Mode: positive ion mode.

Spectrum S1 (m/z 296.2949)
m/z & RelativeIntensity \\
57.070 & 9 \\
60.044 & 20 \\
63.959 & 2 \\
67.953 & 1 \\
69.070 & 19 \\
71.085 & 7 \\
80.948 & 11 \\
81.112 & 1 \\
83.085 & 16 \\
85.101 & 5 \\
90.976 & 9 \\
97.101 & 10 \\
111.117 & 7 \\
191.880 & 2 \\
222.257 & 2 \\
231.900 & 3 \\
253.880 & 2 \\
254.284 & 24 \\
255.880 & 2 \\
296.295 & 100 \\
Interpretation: Composition C19H38NO+; not identified further. tR 9.3 min.
Fragment ions: 57.070: C4H9+ | 60.044: C2H6NO+ | 69.070: C5H9+ | 71.085: C5H11+ | 83.085: C6H11+ | 85.101: C6H13+ | 97.101: C7H13+ | 111.117: C8H15+ | 254.284: C17H36N+ | 296.295: precursor

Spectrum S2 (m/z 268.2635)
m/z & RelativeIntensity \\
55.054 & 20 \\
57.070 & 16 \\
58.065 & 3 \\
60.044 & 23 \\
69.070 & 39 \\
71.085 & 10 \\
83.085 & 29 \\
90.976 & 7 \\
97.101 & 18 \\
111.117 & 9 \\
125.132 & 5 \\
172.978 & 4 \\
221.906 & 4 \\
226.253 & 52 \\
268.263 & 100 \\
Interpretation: Ion formula probably C17H34NO+. tR 9.5 min.
Fragment ions: 55.054: C4H7+ | 57.070: C4H9+ | 58.065: C3H8N+ | 60.044: C2H6NO+ | 69.070: C5H9+ | 71.085: C5H11+ | 83.085: C6H11+ | 97.101: C7H13+ | 111.117: C8H15+ | 125.132: C9H17+ | 226.253: C15H32N+ | 268.263: precursor

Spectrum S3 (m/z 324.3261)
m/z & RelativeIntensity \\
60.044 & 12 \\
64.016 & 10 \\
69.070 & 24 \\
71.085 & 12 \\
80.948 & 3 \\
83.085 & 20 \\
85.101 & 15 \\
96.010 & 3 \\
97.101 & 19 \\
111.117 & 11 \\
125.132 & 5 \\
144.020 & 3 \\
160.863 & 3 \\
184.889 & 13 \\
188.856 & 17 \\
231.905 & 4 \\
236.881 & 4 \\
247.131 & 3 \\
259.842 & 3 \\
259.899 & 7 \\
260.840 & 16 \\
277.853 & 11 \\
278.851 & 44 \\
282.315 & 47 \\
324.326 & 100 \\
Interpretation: Composition C21H42NO+; not identified further. tR 9.4 min.
Fragment ions: 60.044: C2H6NO+ | 69.070: C5H9+ | 71.085: C5H11+ | 83.085: C6H11+ | 85.101: C6H13+ | 97.101: C7H13+ | 111.117: C8H15+ | 125.132: C9H17+ | 282.315: C19H40N+ | 324.326: precursor

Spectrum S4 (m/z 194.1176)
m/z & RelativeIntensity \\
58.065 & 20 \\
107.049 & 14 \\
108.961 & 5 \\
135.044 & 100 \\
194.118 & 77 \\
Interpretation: Likely formula C11H16NO2 ([M]+, ion C11H16NO2+). tR 9.2 min.
Fragment ions: 58.065: C3H8N+ | 107.049: C7H7O+ | 135.044: C8H7O2+ | 194.118: precursor
Candidates for C11H16NO2 [M]+, with the chance of each: (4-carboxyphenyl)methyl-trimethylazanium, C[N+](C)(C)Cc1ccc(C(=O)O)cc1 57% | (3-carboxyphenyl)methyl-trimethylazanium, C[N+](C)(C)Cc1cccc(C(=O)O)c1 6% | other 37%

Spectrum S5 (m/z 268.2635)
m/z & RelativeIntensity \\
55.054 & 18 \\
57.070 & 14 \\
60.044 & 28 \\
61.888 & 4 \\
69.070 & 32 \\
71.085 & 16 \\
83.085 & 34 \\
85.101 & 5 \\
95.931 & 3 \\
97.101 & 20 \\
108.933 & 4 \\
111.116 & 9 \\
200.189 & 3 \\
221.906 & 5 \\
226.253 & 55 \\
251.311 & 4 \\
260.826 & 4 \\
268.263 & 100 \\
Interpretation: Composition C17H34NO+; not identified further. tR 9.4 min.
Fragment ions: 55.054: C4H7+ | 57.070: C4H9+ | 60.044: C2H6NO+ | 69.070: C5H9+ | 71.085: C5H11+ | 83.085: C6H11+ | 85.101: C6H13+ | 97.101: C7H13+ | 111.116: C8H15+ | 226.253: C15H32N+ | 268.263: precursor

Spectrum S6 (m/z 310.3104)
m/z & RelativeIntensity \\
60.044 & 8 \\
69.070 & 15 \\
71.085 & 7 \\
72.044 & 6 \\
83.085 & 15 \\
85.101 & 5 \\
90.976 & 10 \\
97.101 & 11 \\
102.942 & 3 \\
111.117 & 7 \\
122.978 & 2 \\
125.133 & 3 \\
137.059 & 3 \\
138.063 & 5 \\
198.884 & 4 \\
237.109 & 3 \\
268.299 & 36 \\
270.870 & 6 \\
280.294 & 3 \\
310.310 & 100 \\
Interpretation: Composition C20H40NO+; not identified further. tR 9.4 min.
Fragment ions: 60.044: C2H6NO+ | 69.070: C5H9+ | 71.085: C5H11+ | 72.044: C3H6NO+ | 83.085: C6H11+ | 85.101: C6H13+ | 97.101: C7H13+ | 111.117: C8H15+ | 125.133: C9H17+ | 268.299: C18H38N+ | 310.310: precursor
Candidates for C20H39NO [M+H]+, with the chance of each: N-[(Z)-octadec-9-enyl]acetamide, CCCCCCCCC=CCCCCCCCCNC(C)=O 30% | other 70%

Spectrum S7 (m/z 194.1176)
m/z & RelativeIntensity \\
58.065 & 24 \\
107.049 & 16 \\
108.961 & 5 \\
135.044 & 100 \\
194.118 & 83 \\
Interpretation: Likely formula C11H16NO2 ([M]+, ion C11H16NO2+). tR 9.4 min.
Fragment ions: 58.065: C3H8N+ | 107.049: C7H7O+ | 135.044: C8H7O2+ | 194.118: precursor
Candidates for C11H16NO2 [M]+, with the chance of each: (4-carboxyphenyl)methyl-trimethylazanium, C[N+](C)(C)Cc1ccc(C(=O)O)cc1 57% | (3-carboxyphenyl)methyl-trimethylazanium, C[N+](C)(C)Cc1cccc(C(=O)O)c1 6% | other 37%

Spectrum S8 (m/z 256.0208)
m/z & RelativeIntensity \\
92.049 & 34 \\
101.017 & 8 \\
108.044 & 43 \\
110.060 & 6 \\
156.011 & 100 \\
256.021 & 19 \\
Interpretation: Sulfathiazole, C9H9N3O2S2, [M+H]+, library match (level 2). SMILES Nc1ccc(S(=O)(=O)Nc2nccs2)cc1. Compound class: Benzenoids > Benzene and substituted derivatives. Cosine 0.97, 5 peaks. tR 9.1 min.
Fragment ions: 92.049: C6H6N+ | 101.017: C3H5N2S+ | 108.044: C6H6NO+ | 110.060: C6H8NO+ | 156.011: C6H6NO2S+ | 256.021: precursor

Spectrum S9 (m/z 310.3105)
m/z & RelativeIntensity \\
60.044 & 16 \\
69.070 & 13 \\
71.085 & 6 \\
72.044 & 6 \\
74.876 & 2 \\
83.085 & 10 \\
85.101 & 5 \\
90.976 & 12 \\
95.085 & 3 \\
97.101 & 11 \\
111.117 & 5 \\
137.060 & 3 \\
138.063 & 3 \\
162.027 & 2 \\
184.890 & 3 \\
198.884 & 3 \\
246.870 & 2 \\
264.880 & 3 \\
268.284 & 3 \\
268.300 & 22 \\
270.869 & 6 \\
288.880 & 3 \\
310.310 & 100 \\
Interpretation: Composition C20H40NO+; not identified further. tR 9.6 min.
Fragment ions: 60.044: C2H6NO+ | 69.070: C5H9+ | 71.085: C5H11+ | 72.044: C3H6NO+ | 83.085: C6H11+ | 85.101: C6H13+ | 95.085: C7H11+ | 97.101: C7H13+ | 111.117: C8H15+ | 268.300: C18H38N+ | 310.310: precursor
Candidates for C20H39NO [M+H]+, with the chance of each: N-[(Z)-octadec-9-enyl]acetamide, CCCCCCCCC=CCCCCCCCCNC(C)=O 30% | other 70%

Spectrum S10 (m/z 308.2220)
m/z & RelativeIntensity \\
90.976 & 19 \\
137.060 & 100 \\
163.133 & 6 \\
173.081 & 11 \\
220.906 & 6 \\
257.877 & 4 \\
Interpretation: Composition C18H30NO3+; not identified further. Class: Phenols. tR 9.6 min.
Fragment ions: 137.060: C8H9O2+ | 163.133: C8H19O3+

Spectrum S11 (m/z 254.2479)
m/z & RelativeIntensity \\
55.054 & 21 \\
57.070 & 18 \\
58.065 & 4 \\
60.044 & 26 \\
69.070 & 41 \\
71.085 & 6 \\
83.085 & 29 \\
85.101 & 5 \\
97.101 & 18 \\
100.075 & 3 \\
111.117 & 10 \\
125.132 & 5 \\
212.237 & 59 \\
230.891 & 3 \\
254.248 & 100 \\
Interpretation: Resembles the [M+H-H2O]+ spectrum of N-(10-hydroxy-10-methylundecyl)acetamide (CC(=O)NCCCCCCCCCC(C)(C)O, m/z 226.2165); the precursor differs by +C2H4. That gives C16H32NO+. The link is tentative. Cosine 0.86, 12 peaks. tR 9.7 min.
Fragment ions: 55.054: C4H7+ | 57.070: C4H9+ | 60.044: C2H6NO+ | 69.070: C5H9+ | 71.085: C5H11+ | 83.085: C6H11+ | 85.101: C6H13+ | 97.101: C7H13+ | 100.075: C5H10NO+ | 111.117: C8H15+ | 125.132: C9H17+ | 212.237: C14H30N+ | 254.248: precursor

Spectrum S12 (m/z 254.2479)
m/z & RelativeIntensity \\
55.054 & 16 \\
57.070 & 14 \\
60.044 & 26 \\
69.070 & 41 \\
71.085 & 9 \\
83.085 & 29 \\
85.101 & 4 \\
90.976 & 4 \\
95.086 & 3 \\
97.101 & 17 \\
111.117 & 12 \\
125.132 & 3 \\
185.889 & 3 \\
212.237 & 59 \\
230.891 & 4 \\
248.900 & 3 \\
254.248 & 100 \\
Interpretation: Composition C16H32NO+; not identified further. tR 9.4 min.
Fragment ions: 55.054: C4H7+ | 57.070: C4H9+ | 60.044: C2H6NO+ | 69.070: C5H9+ | 71.085: C5H11+ | 83.085: C6H11+ | 85.101: C6H13+ | 95.086: C7H11+ | 97.101: C7H13+ | 111.117: C8H15+ | 125.132: C9H17+ | 212.237: C14H30N+ | 254.248: precursor

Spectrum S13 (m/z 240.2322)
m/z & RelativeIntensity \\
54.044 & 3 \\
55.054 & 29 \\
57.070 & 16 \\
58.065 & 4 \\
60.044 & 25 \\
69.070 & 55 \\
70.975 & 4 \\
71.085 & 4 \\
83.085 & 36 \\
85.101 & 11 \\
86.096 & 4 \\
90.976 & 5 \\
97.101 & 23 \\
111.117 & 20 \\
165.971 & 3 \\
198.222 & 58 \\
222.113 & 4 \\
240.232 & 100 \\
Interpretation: Composition C15H30NO+; not identified further. tR 9.6 min.
Fragment ions: 55.054: C4H7+ | 57.070: C4H9+ | 58.065: C3H8N+ | 60.044: C2H6NO+ | 69.070: C5H9+ | 71.085: C5H11+ | 83.085: C6H11+ | 85.101: C6H13+ | 86.096: C5H12N+ | 97.101: C7H13+ | 111.117: C8H15+ | 198.222: C13H28N+ | 240.232: precursor

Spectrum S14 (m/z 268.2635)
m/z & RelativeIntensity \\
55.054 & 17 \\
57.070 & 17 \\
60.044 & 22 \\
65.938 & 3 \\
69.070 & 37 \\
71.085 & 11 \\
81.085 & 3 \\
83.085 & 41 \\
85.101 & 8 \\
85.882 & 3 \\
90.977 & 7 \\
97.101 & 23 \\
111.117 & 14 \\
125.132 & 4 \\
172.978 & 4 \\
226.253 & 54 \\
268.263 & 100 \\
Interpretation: Ion formula probably C17H34NO+. tR 9.6 min.
Fragment ions: 55.054: C4H7+ | 57.070: C4H9+ | 60.044: C2H6NO+ | 69.070: C5H9+ | 71.085: C5H11+ | 83.085: C6H11+ | 85.101: C6H13+ | 97.101: C7H13+ | 111.117: C8H15+ | 125.132: C9H17+ | 226.253: C15H32N+ | 268.263: precursor

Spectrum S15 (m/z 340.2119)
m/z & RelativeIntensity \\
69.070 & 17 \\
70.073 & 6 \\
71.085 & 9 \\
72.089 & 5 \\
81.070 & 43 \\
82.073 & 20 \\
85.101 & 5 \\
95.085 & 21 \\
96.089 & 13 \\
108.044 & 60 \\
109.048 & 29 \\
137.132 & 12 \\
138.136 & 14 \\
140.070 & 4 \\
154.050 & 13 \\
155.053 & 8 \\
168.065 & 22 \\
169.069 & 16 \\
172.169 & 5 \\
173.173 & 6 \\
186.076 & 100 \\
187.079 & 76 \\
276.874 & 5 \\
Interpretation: Composition C18H30NO5+; not identified further. tR 9.2 min.
Fragment ions: 69.070: C5H9+ | 71.085: C5H11+ | 81.070: C6H9+ | 85.101: C6H13+ | 95.085: C7H11+ | 108.044: C6H6NO+ | 137.132: C10H17+ | 140.070: C7H10NO2+ | 154.050: C7H8NO3+ | 168.065: C8H10NO3+ | 172.169: C10H22NO+ | 186.076: C8H12NO4+

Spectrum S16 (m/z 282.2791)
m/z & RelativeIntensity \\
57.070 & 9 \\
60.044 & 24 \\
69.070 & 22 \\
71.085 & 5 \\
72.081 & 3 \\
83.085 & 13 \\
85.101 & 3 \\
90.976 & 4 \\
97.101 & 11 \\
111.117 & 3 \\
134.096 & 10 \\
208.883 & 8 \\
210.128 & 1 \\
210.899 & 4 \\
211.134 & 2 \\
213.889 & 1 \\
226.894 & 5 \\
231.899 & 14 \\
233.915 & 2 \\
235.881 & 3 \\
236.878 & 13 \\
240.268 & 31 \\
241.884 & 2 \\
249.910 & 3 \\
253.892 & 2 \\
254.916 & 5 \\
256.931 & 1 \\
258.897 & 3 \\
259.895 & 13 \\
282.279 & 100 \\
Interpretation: Composition C18H36NO+; not identified further. tR 9.2 min.
Fragment ions: 57.070: C4H9+ | 60.044: C2H6NO+ | 69.070: C5H9+ | 71.085: C5H11+ | 72.081: C4H10N+ | 83.085: C6H11+ | 85.101: C6H13+ | 97.101: C7H13+ | 111.117: C8H15+ | 240.268: C16H34N+ | 282.279: precursor
Candidates, with the chance of each: CCCCCCC=CCCCCCCCCNC(C)=O as [M+H]+ (in silico) 9% | N-[(2S,3R)-3-hydroxyhexadecan-2-yl]acetamide, CCCCCCCCCCCCCC(O)C(C)NC(C)=O as [M+H-H2O]+ 3% | other 88%

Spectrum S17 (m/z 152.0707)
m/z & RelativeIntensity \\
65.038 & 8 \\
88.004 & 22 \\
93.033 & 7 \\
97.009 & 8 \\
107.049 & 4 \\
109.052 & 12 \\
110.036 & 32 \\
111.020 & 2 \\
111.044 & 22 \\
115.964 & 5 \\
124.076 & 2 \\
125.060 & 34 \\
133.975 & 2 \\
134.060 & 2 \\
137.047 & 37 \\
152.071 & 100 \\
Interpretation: Composition C8H10NO2+; not identified further. tR 9.3 min.
Fragment ions: 65.038: C5H5+ | 93.033: C6H5O+ | 107.049: C7H7O+ | 109.052: C6H7NO+• | 110.036: C6H6O2+• | 111.044: C6H7O2+ | 124.076: C7H10NO+ | 125.060: C7H9O2+ | 134.060: C8H8NO+ | 137.047: C7H7NO2+• | 152.071: precursor

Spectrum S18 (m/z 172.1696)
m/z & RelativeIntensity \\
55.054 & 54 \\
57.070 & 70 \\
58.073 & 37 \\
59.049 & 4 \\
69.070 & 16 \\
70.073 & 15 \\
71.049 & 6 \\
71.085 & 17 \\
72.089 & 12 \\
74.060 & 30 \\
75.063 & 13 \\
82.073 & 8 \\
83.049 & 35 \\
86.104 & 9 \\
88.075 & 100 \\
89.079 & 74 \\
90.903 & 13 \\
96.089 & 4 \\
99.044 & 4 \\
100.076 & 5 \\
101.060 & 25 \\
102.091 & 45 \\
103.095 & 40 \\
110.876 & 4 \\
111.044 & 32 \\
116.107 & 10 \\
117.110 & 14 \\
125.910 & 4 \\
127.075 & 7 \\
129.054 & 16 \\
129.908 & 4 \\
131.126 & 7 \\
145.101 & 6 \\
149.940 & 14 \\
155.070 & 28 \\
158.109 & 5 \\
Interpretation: Likely formula C10H21NO ([M+H]+, ion C10H22NO+). tR 9.3 min.
Fragment ions: 55.054: C4H7+ | 57.070: C4H9+ | 59.049: C3H7O+ | 69.070: C5H9+ | 71.049: C4H7O+ | 71.085: C5H11+ | 74.060: C3H8NO+ | 83.049: C5H7O+ | 88.075: C4H10NO+ | 100.076: C5H10NO+ | 102.091: C5H12NO+ | 116.107: C6H14NO+

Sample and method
Acquired on: Orbitrap Fusion Lumos
Study design: Interlaboratory comparison of LC-MS analysis of marine dissolved organic matter and algal (Synechococcus) extracts. Samples are algal extract (A), marine DOM matrix (M) and mixtures of the two at different ratios, run in replicates alongside blanks and a QC mix.
Run type: pooled QC
Method: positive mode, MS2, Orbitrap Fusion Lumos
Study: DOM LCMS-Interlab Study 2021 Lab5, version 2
